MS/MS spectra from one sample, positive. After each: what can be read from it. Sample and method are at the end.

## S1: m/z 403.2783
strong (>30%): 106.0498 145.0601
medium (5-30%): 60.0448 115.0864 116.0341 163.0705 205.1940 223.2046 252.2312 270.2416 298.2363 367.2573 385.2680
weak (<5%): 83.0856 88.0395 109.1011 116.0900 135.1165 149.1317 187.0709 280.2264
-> C20H39N2O6+; most likely C20H38N2O6 as [M+H]+. No structure assigned. Likely class: Carboxylic acids and derivatives. Estimated probability 0.99. RT = 1072 s.
Annotated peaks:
- 60.0448: C2H6NO+
- 106.0498: C3H8NO3+
- 115.0864: C5H11N2O+
- 116.0341: C4H6NO3+
- 145.0601: C5H9N2O3+
- 163.0705: C5H11N2O4+
- 205.1940: C15H25+ (loss of C5H14N2O6)
- 223.2046: C15H27O+ (loss of C5H12N2O5)
- 252.2312: C16H30NO+ (loss of C4H9NO5)
- 270.2416: C16H32NO2+ (loss of C4H7NO4)
- 298.2363: C17H32NO3+ (loss of C3H7NO3)
- 367.2573: C20H35N2O4+ (loss of 2 H2O)
- 385.2680: C20H37N2O5+ (loss of H2O)
Ranked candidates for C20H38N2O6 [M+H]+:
- 12% CC(C)CCCCCCCCCC(O)CC(=O)NCC(=O)NC(CO)C(=O)O (in silico)
- 6% CCCCCCCCCCCCC(O)CC(=O)NCC(=O)NC(CO)C(=O)O (in silico)
- 82% not listed

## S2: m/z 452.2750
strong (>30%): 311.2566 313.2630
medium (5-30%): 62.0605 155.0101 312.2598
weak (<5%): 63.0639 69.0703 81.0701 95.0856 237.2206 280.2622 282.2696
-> Lipid: LPE 16:1 (C21H42NO7P, [M+H]+). RT = 1074 s.
Annotated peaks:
- 62.0605: C2H8NO+
- 155.0101: C3H8O5P+
- 311.2566: C19H35O3+ (loss of C2H8NO4P)

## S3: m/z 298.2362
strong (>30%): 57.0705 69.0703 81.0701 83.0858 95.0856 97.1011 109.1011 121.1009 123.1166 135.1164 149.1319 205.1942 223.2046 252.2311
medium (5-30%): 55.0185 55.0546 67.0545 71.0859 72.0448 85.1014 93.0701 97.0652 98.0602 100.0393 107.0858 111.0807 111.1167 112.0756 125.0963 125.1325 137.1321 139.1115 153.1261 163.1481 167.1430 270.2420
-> Ion formula C17H32NO3+; adduct and structure open. Likely class: Carboxylic acids and derivatives. Estimated probability 1.00. RT = 1075 s.
Annotated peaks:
- 55.0185: C3H3O+
- 55.0546: C4H7+
- 57.0705: C4H9+
- 67.0545: C5H7+
- 69.0703: C5H9+
- 71.0859: C5H11+
- 72.0448: C3H6NO+
- 81.0701: C6H9+
- 83.0858: C6H11+
- 85.1014: C6H13+
- 93.0701: C7H9+
- 95.0856: C7H11+
- 97.0652: C6H9O+
- 97.1011: C7H13+
- 98.0602: C5H8NO+
- 100.0393: C4H6NO2+ (loss of C13H26O)
- 107.0858: C8H11+ (loss of C9H21NO3)
- 109.1011: C8H13+ (loss of C9H19NO3)
- 111.0807: C7H11O+ (loss of C10H21NO2)
- 111.1167: C8H15+ (loss of C9H17NO3)
- 112.0756: C6H10NO+ (loss of C11H22O2)
- 121.1009: C9H13+ (loss of C8H19NO3)
- 123.1166: C9H15+ (loss of C8H17NO3)
- 125.0963: C8H13O+ (loss of C9H19NO2)
- 125.1325: C9H17+ (loss of C8H15NO3)
- 135.1164: C10H15+ (loss of C7H17NO3)
- 137.1321: C10H17+ (loss of C7H15NO3)
- 139.1115: C9H15O+ (loss of C8H17NO2)
- 149.1319: C11H17+ (loss of C6H15NO3)
- 163.1481: C12H19+ (loss of C5H13NO3)
- 167.1430: C11H19O+ (loss of C6H13NO2)
- 205.1942: C15H25+ (loss of C2H7NO3)
- 223.2046: C15H27O+ (loss of C2H5NO2)
- 252.2311: C16H30NO+ (loss of CH2O2)
- 270.2420: C16H32NO2+ (loss of CO)

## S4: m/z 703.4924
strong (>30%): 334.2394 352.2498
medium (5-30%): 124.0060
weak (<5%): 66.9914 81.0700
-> Ion formula C34H75N2O8S2+; adduct and structure open. Likely class: Organic sulfonic acids and derivatives. This ion alone may not settle the call. Estimated probability 0.91. RT = 1075 s.
Annotated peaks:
- 124.0060: C2H6NO3S+
- 334.2394: C17H36NO3S+
- 352.2498: C17H38NO4S+

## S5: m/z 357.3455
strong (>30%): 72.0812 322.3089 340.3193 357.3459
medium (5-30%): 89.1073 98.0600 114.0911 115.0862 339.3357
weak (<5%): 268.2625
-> C21H45N2O2+; most likely C21H44N2O2 as [M+H]+. No structure assigned. Likely class: Fatty Acyls. Estimated probability 0.99. RT = 1079 s.
Annotated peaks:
- 72.0812: C4H10N+
- 89.1073: C4H13N2+
- 98.0600: C5H8NO+
- 114.0911: C6H12NO+
- 115.0862: C5H11N2O+
- 322.3089: C21H40NO+ (loss of H2O + NH3)
- 339.3357: C21H43N2O+ (loss of H2O)
- 340.3193: C21H42NO2+ (loss of NH3)
- 357.3459: precursor
Ranked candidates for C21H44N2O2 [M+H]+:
- 16% CCCCCCCCCCCCCCC(O)CC(=O)NCCCCN (in silico)
- 84% not listed

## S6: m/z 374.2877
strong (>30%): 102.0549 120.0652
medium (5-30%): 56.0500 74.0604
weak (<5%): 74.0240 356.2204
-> C20H40NO5+; most likely C20H39NO5 as [M+H]+. No structure assigned. Likely class: Carboxylic acids and derivatives. Estimated probability 0.97. RT = 1083 s.
Annotated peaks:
- 56.0500: C3H6N+
- 74.0604: C3H8NO+
- 102.0549: C4H8NO2+
- 120.0652: C4H10NO3+
Ranked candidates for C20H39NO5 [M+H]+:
- 5% CC(O)C(NC(=O)CCCCCCCCCCCCCCCO)C(=O)O (in silico)
- 5% CCCCCCC(O)CCCCCCCCC(=O)NC(C(=O)O)C(C)O (in silico)
- 3% CCCCCCCCCCCCCCC(O)C(=O)NC(C(=O)O)C(C)O (in silico)
- 87% not listed

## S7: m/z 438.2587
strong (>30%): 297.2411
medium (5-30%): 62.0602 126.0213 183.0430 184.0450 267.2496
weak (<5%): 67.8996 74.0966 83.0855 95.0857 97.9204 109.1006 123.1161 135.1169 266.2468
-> lysophosphatidylethanolamine; LPE 15:1; C20H40NO7P; [M+H]+. Double-bond position and branching are not determined. RT = 1084 s.
Annotated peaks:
- 62.0602: C2H8NO+
- 183.0430: C12H7O2+
- 266.2468: C17H32NO+ (loss of C3H9O6P)
- 297.2411: C18H33O3+ (loss of C2H8NO4P)

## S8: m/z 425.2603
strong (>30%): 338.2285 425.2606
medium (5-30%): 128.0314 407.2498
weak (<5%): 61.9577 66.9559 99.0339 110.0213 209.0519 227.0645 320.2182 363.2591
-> C20H38N2NaO6+; most likely C20H38N2O6 as [M+Na]+. No structure assigned. Estimated probability 0.94. RT = 1086 s.
Annotated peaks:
- 110.0213: C3H5NNaO2+
- 128.0314: C3H7NNaO3+
- 320.2182: C17H31NNaO3+ (loss of C3H7NO3)
- 338.2285: C17H33NNaO4+ (loss of C3H5NO2)
- 407.2498: C20H36N2NaO5+ (loss of H2O)
- 425.2606: precursor

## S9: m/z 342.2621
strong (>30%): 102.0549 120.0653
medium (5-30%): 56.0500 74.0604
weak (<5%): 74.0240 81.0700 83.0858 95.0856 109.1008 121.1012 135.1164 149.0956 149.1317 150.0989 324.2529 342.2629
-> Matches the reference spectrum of FA 15:1 amide of threonine: C19H35NO4, ion [M+H]+. (N-acyl amide). RT = 1087 s.
Annotated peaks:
- 56.0500: C3H6N+
- 74.0604: C3H8NO+
- 81.0700: C6H9+
- 83.0858: C6H11+
- 95.0856: C7H11+
- 102.0549: C4H8NO2+
- 109.1008: C8H13+
- 120.0653: C4H10NO3+
- 121.1012: C9H13+
- 135.1164: C10H15+
- 149.1317: C11H17+ (loss of C8H19NO4)
- 324.2529: C19H34NO3+ (loss of H2O)
- 342.2629: precursor

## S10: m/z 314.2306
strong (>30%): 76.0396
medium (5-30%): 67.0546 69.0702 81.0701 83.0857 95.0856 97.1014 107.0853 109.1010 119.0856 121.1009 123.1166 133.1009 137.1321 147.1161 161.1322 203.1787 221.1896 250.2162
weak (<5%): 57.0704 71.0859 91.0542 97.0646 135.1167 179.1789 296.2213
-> Ion formula C17H32NO4+; adduct and structure open. Likely class: Carboxylic acids and derivatives. Estimated probability 0.99. RT = 1088 s.
Annotated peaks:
- 67.0546: C5H7+
- 69.0702: C5H9+
- 71.0859: C5H11+
- 76.0396: C2H6NO2+
- 81.0701: C6H9+
- 83.0857: C6H11+
- 95.0856: C7H11+
- 97.0646: C6H9O+
- 97.1014: C7H13+
- 107.0853: C8H11+
- 109.1010: C8H13+
- 119.0856: C9H11+ (loss of C8H21NO4)
- 121.1009: C9H13+ (loss of C8H19NO4)
- 123.1166: C9H15+ (loss of C8H17NO4)
- 133.1009: C10H13+ (loss of C7H19NO4)
- 137.1321: C10H17+ (loss of C7H15NO4)
- 147.1161: C11H15+ (loss of C6H17NO4)
- 161.1322: C12H17+ (loss of C5H15NO4)
- 179.1789: C13H23+ (loss of C4H9NO4)
- 203.1787: C15H23+ (loss of C2H9NO4)
- 221.1896: C15H25O+ (loss of C2H7NO3)
- 250.2162: C16H28NO+ (loss of CH2O2 + H2O)

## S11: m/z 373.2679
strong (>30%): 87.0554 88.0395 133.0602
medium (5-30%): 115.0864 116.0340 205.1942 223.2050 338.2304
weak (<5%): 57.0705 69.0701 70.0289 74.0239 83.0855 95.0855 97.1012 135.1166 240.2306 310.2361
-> Level 3: related to the [M+H]+ ion of 3-hydroxyhexadecanoyl asparagine, CCCCCCCCCCCCCC(O)CC(=O)NC(CC(N)=O)C(=O)O, with -CH2 (-14.0157 Da). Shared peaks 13, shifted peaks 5. Formula C19H36N2O5, [M+H]+. Likely change: one CH2 fewer (demethylated form or lower homolog). The link is tentative. RT = 1092 s.
Annotated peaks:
- 57.0705: C4H9+
- 69.0701: C5H9+
- 70.0289: C3H4NO+
- 74.0239: C2H4NO2+
- 83.0855: C6H11+
- 87.0554: C3H7N2O+
- 88.0395: C3H6NO2+
- 95.0855: C7H11+
- 97.1012: C7H13+
- 116.0340: C4H6NO3+
- 133.0602: C4H9N2O3+
- 135.1166: C10H15+
- 205.1942: C15H25+ (loss of C4H12N2O5)
- 223.2050: C15H27O+ (loss of C4H10N2O4)
- 310.2361: C18H32NO3+ (loss of CH5NO2)

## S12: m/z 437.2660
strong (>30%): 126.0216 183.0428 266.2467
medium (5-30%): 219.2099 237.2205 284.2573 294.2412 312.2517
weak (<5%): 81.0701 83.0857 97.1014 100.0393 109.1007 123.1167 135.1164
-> C20H41N2O6S+; most likely C20H40N2O6S as [M+H]+. No structure assigned. Likely class: Carboxylic acids and derivatives. Estimated probability 0.97. RT = 1096 s.
Annotated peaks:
- 126.0216: C2H8NO3S+
- 219.2099: C16H27+
- 237.2205: C16H29O+
- 266.2467: C17H32NO+ (loss of C3H9NO5S)
- 284.2573: C17H34NO2+ (loss of C3H7NO4S)
- 294.2412: C18H32NO2+ (loss of C2H9NO4S)
- 312.2517: C18H34NO3+ (loss of C2H7NO3S)
Ranked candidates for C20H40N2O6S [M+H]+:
- 22% CCCCCCCCCCCCCC(O)CC(=O)NCC(=O)NCCS(=O)(=O)O (in silico)
- 78% not listed

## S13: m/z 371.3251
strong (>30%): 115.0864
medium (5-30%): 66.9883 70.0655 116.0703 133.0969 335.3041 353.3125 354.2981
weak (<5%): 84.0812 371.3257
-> Ion formula C21H43N2O3+; adduct and structure open. Likely class: Carboxylic acids and derivatives. Estimated probability 1.00. RT = 1098 s.
Annotated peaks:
- 70.0655: C4H8N+
- 115.0864: C5H11N2O+
- 116.0703: C5H10NO2+
- 133.0969: C5H13N2O2+
- 335.3041: C21H39N2O+ (loss of 2 H2O)
- 371.3257: precursor

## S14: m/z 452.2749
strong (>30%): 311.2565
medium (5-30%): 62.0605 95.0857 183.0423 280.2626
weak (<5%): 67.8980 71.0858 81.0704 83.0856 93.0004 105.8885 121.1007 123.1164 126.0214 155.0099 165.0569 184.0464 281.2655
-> Fragments are those of a lysophosphatidylethanolamine. Mass fits LPE 16:1, C21H42NO7P, as [M+H]+. Double-bond position and branching are not determined. RT = 1106 s.
Annotated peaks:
- 62.0605: C2H8NO+
- 95.0857: C7H11+
- 183.0423: C5H12O5P+
- 280.2626: C18H34NO+ (loss of C3H9O6P)
- 311.2565: C19H35O3+ (loss of C2H8NO4P)

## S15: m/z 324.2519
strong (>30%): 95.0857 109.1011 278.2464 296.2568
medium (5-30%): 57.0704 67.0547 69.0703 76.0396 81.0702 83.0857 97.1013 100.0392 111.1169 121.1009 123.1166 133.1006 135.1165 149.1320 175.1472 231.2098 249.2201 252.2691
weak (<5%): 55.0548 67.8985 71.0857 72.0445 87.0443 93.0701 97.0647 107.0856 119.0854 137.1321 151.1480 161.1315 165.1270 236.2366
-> Ion formula C19H34NO3+; adduct and structure open. Likely class: Carboxylic acids and derivatives. Estimated probability 1.00. RT = 1117 s.
Annotated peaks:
- 57.0704: C4H9+
- 67.0547: C5H7+
- 69.0703: C5H9+
- 72.0445: C3H6NO+
- 76.0396: C2H6NO2+
- 81.0702: C6H9+
- 83.0857: C6H11+
- 95.0857: C7H11+
- 97.1013: C7H13+
- 100.0392: C4H6NO2+
- 107.0856: C8H11+
- 109.1011: C8H13+
- 111.1169: C8H15+
- 121.1009: C9H13+
- 123.1166: C9H15+
- 133.1006: C10H13+ (loss of C9H21NO3)
- 135.1165: C10H15+ (loss of C9H19NO3)
- 137.1321: C10H17+ (loss of C9H17NO3)
- 149.1320: C11H17+ (loss of C8H17NO3)
- 175.1472: C13H19+ (loss of C6H15NO3)
- 231.2098: C17H27+ (loss of C2H7NO3)
- 249.2201: C17H29O+ (loss of C2H5NO2)
- 252.2691: C17H34N+ (loss of C2O3)
- 278.2464: C18H32NO+ (loss of CH2O2)
- 296.2568: C18H34NO2+ (loss of CO)

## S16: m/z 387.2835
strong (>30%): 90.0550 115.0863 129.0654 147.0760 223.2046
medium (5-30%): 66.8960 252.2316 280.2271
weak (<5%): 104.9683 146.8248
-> Tentative composition C20H39N2O5+. Likely class: Carboxylic acids and derivatives. Estimated probability 0.74. RT = 1118 s.
Annotated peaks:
- 90.0550: C3H8NO2+
- 115.0863: C5H11N2O+
- 129.0654: C5H9N2O2+
- 147.0760: C5H11N2O3+
- 223.2046: C15H27O+ (loss of C5H12N2O4)
- 252.2316: C16H30NO+ (loss of C4H9NO4)
- 280.2271: C17H30NO2+ (loss of C3H9NO3)

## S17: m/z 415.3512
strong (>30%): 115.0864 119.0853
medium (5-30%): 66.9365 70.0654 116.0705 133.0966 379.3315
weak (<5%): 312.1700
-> C23H47N2O4+; most likely C23H46N2O4 as [M+H]+. No structure assigned. Likely class: Carboxylic acids and derivatives. Estimated probability 0.98. RT = 1119 s.
Annotated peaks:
- 70.0654: C4H8N+
- 115.0864: C5H11N2O+
- 116.0705: C5H10NO2+
- 119.0853: C9H11+
- 133.0966: C5H13N2O2+
- 379.3315: C23H43N2O2+ (loss of 2 H2O)
Ranked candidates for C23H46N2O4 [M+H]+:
- 19% 3-hydroxyoctadecanoyl ornithine, CCCCCCCCCCCCCCCC(O)CC(=O)NC(CCCN)C(=O)O
- 81% not listed

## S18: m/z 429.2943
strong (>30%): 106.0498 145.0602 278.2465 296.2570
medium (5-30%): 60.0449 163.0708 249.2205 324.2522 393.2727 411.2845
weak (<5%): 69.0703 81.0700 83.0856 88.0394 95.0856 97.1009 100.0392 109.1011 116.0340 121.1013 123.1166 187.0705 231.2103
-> C22H41N2O6+; most likely C22H40N2O6 as [M+H]+. No structure assigned. Likely class: Carboxylic acids and derivatives. Estimated probability 0.96. RT = 1120 s.
Annotated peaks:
- 60.0449: C2H6NO+
- 95.0856: C7H11+
- 106.0498: C3H8NO3+
- 109.1011: C8H13+
- 116.0340: C4H6NO3+
- 145.0602: C5H9N2O3+
- 163.0708: C5H11N2O4+
- 249.2205: C17H29O+ (loss of C5H12N2O5)
- 278.2465: C18H32NO+ (loss of C4H9NO5)
- 296.2570: C18H34NO2+ (loss of C4H7NO4)
- 324.2522: C19H34NO3+ (loss of C3H7NO3)
- 393.2727: C22H37N2O4+ (loss of 2 H2O)
- 411.2845: C22H39N2O5+ (loss of H2O)

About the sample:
Species: Lutibacter oceani
Instrument: Q Exactive Plus
Preparation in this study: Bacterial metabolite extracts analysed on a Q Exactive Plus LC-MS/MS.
Setting: Wadden Sea isolate
Material: bacterial metabolite extract
Title: microbeMASST submission MPI Bremen
Repository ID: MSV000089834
